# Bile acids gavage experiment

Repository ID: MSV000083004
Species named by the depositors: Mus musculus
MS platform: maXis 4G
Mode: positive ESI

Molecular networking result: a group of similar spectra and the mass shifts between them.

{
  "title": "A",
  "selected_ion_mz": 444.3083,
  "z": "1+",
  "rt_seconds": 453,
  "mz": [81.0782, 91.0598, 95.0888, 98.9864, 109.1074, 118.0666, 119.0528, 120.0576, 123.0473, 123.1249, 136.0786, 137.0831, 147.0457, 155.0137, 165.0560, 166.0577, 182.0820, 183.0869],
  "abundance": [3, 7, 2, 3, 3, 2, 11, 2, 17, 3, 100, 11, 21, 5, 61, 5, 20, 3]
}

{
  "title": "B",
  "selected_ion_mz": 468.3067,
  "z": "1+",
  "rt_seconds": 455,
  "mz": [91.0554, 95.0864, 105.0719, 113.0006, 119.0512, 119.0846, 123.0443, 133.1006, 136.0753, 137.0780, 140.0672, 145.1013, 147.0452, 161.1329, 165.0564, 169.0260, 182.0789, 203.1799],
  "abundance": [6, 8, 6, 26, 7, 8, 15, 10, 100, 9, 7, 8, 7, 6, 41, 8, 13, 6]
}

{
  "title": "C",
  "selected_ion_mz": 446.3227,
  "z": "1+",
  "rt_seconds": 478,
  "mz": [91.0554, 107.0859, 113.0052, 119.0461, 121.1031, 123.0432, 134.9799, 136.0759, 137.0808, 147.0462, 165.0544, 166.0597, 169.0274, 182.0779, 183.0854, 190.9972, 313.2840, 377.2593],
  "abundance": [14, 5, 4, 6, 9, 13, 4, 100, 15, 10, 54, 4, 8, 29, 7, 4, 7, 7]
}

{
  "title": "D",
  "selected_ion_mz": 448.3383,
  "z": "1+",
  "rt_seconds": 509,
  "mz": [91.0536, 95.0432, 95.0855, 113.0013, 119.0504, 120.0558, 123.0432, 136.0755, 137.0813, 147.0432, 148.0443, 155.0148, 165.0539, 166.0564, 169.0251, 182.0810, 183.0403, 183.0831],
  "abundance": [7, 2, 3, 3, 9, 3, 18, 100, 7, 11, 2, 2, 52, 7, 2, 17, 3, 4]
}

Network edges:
D vs C: delta m/z 2.0156, +H2
C vs A: delta m/z 2.0144, +H2
B vs A: delta m/z 23.9984, +C2

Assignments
C: C27H43NO4, seen as [M+H]+: FA 18:1 amide of tyrosine. Double-bond position and branching are not determined.
D: C27H45NO4, [M+H]+, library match (level 2). SMILES CCCCCCCCCCCCCCCCCC(=O)NC(Cc1ccc(O)cc1)C(=O)O Chain isomers are possible.
A: Peaks explained: 182.0820 C9H12NO3+, 165.0560 C9H9O3+. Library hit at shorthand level: FA 18:2 amide of tyrosine | C27H41NO4 | [M+H]+. The chain is known only by its carbons and double bonds.
B: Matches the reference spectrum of FA 20:4 amide of tyrosine: C29H41NO4, ion [M+H]+. The chain is known only by its carbons and double bonds.
